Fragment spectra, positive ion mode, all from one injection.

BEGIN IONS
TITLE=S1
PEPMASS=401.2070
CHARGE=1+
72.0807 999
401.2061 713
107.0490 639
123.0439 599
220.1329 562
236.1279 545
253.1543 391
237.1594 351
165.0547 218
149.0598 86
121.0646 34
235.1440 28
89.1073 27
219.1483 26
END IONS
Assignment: Likely formula C22H28N2O5 ([M+H]+, ion C22H29N2O5+). Class: Phenols. Estimated probability 0.99. Elutes at 247 s.
Candidates for C22H28N2O5 [M+H]+, with the chance of each: 21% O=C(CCc1ccc(O)cc1)NCCCCNC(=O)CCc1ccc(O)c(O)c1 (in silico); 79% other
Peaks: 401.2061: C22H29N2O5+ (precursor); 253.1543: C13H21N2O3+ (C9H8O2 lost); 237.1594: C13H21N2O2+ (C9H8O3 lost); 236.1279: C13H18NO3+ (C9H11NO2 lost); 220.1329: C13H18NO2+ (C9H11NO3 lost); 165.0547: C9H9O3+; 149.0598: C9H9O2+; 123.0439: C7H7O2+; 107.0490: C7H7O+; 72.0807: C4H10N+

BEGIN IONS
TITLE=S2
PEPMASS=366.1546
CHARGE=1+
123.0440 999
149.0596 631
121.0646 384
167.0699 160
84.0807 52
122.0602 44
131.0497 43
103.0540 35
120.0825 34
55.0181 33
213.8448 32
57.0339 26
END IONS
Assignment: Likely formula C18H20O7 ([M+NH4]+, ion C18H24NO7+). Estimated probability 0.92. Elutes at 253 s.
Peaks: 167.0699: C9H11O3+ (C9H13NO4 lost); 149.0596: C9H9O2+; 131.0497: C9H7O+; 123.0440: C7H7O2+; 121.0646: C8H9O+

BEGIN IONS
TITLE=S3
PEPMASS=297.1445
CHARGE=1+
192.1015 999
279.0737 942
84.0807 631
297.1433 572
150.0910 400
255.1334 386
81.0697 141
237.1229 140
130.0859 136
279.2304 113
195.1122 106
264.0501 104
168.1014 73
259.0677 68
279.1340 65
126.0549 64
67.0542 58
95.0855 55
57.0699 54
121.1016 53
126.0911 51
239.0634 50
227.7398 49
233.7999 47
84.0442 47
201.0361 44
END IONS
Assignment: Likely formula C14H20N2O5 ([M+H]+, ion C14H21N2O5+). Class: Carboxylic acids and derivatives. Estimated probability 0.94. Elutes at 265 s.
Candidates for C14H20N2O5 [M+H]+, with the chance of each: 15% CC(=O)NC(CCCCNCC(=O)c1ccco1)C(=O)O (in silico); 85% other
Peaks: 297.1433: C14H21N2O5+ (precursor); 279.1340: C14H19N2O4+ (H2O lost); 255.1334: C12H19N2O4+ (C2H2O lost); 237.1229: C12H17N2O3+ (C2H4O2 lost); 195.1122: C10H15N2O2+ (C4H6O3 lost); 192.1015: C11H14NO2+ (C3H7NO3 lost); 168.1014: C9H14NO2+ (C5H7NO3 lost); 150.0910: C9H12NO+ (C5H9NO4 lost); 130.0859: C6H12NO2+ (C8H9NO3 lost); 126.0911: C7H12NO+ (C7H9NO4 lost); 126.0549: C6H8NO2+ (C8H13NO3 lost); 121.1016: C9H13+ (C5H8N2O5 lost); 95.0855: C7H11+; 84.0807: C5H10N+; 84.0442: C4H6NO+; 81.0697: C6H9+; 67.0542: C5H7+; 57.0699: C4H9+

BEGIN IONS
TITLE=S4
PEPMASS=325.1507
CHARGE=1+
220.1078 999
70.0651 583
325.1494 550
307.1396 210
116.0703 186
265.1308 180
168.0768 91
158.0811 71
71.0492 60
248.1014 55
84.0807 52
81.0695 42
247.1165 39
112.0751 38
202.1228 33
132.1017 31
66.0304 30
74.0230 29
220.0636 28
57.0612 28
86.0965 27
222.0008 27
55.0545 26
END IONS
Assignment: Likely formula C14H20N4O5 ([M+H]+, ion C14H21N4O5+). Class: Carboxylic acids and derivatives. Estimated probability 0.98. Elutes at 280 s.
Peaks: 325.1494: C14H21N4O5+ (precursor); 307.1396: C14H19N4O4+ (H2O lost); 220.1078: C11H14N3O2+ (C3H7NO3 lost); 168.0768: C7H10N3O2+ (C7H11NO3 lost); 158.0811: C7H12NO3+ (C7H9N3O2 lost); 116.0703: C5H10NO2+; 84.0807: C5H10N+; 81.0695: C6H9+; 71.0492: C4H7O+; 70.0651: C4H8N+

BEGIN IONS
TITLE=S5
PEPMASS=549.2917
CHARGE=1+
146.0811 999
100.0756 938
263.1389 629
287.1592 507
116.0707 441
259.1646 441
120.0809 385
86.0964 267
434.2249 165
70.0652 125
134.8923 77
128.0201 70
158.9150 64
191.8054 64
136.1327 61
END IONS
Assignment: Likely formula C27H40N4O8 ([M+H]+, ion C27H41N4O8+). Class: Carboxylic acids and derivatives. Estimated probability 0.97. Elutes at 268 s.
Peaks: 287.1592: C13H23N2O5+; 263.1389: C14H19N2O3+; 259.1646: C12H23N2O4+; 146.0811: C6H12NO3+; 120.0809: C8H10N+; 116.0707: C5H10NO2+; 100.0756: C5H10NO+; 86.0964: C5H12N+; 70.0652: C4H8N+

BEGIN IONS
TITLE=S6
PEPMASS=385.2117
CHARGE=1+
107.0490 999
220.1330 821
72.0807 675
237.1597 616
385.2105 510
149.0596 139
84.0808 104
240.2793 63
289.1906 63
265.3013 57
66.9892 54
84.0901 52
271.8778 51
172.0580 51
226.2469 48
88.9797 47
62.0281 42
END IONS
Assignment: The ion is C22H29N2O4+. Estimated probability 0.92. Elutes at 259 s.
Peaks: 385.2105: C22H29N2O4+ (precursor); 289.1906: C17H25N2O2+ (C5H4O2 lost); 237.1597: C13H21N2O2+ (C9H8O2 lost); 220.1330: C13H18NO2+ (C9H11NO2 lost); 149.0596: C9H9O2+; 107.0490: C7H7O+; 84.0808: C5H10N+; 72.0807: C4H10N+

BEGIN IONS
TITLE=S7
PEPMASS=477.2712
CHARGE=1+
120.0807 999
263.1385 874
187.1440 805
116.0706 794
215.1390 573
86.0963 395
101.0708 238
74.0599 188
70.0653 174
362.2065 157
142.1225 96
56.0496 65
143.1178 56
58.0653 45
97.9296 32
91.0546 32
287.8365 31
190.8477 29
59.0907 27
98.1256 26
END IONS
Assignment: Likely formula C24H36N4O6 ([M+H]+, ion C24H37N4O6+). Class: Polypeptides. Estimated probability 1.00. Elutes at 254 s.
Candidates for C24H36N4O6 [M+H]+, with the chance of each: 19% CCC(C)C(NC(=O)C(N)C(C)O)C(=O)NC(Cc1ccccc1)C(=O)N1CCCC1C(=O)O (in silico); 3% CC(C)CC(NC(=O)C(N)C(C)O)C(=O)NC(Cc1ccccc1)C(=O)N1CCCC1C(=O)O (in silico); 78% other
Peaks: 362.2065: C19H28N3O4+ (C5H9NO2 lost); 263.1385: C14H19N2O3+; 215.1390: C10H19N2O3+; 187.1440: C9H19N2O2+; 143.1178: C7H15N2O+; 142.1225: C8H16NO+; 120.0807: C8H10N+; 116.0706: C5H10NO2+; 101.0708: C4H9N2O+; 86.0963: C5H12N+; 74.0599: C3H8NO+; 70.0653: C4H8N+; 58.0653: C3H8N+; 56.0496: C3H6N+

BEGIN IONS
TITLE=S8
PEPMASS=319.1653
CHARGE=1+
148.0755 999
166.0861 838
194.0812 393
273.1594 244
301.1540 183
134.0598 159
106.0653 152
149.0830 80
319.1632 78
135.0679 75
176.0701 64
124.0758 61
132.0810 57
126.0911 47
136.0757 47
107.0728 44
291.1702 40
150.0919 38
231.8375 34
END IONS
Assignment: Likely formula C17H22N2O4 ([M+H]+, ion C17H23N2O4+). Estimated probability 0.86. Elutes at 278 s.
Peaks: 319.1632: C17H23N2O4+ (precursor); 301.1540: C17H21N2O3+ (H2O lost); 273.1594: C16H21N2O2+ (CH2O2 lost); 194.0812: C10H12NO3+ (C7H11NO lost); 176.0701: C10H10NO2+ (C7H13NO2 lost); 166.0861: C9H12NO2+ (C8H11NO2 lost); 148.0755: C9H10NO+ (C8H13NO3 lost); 136.0757: C8H10NO+ (C9H13NO3 lost); 134.0598: C8H8NO+ (C9H15NO3 lost); 132.0810: C9H10N+ (C8H13NO4 lost); 126.0911: C7H12NO+ (C10H11NO3 lost); 124.0758: C7H10NO+ (C10H13NO3 lost); 106.0653: C7H8N+

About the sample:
Organism: Mus musculus
Mass spectrometer: Q Exactive
Study design: Fecal metabolomes of mice made hyperglycemic with streptozotocin or given a sham vehicle, then treated with antibiotic. The study asks how hyperglycemia affects gut metabolome resilience to antibiotic treatment.
Sample: method: Q Exactive; strain: C57BL/6J; material: feces
Project: Hyperglycemic Gut Antibiotic Resilience
MassIVE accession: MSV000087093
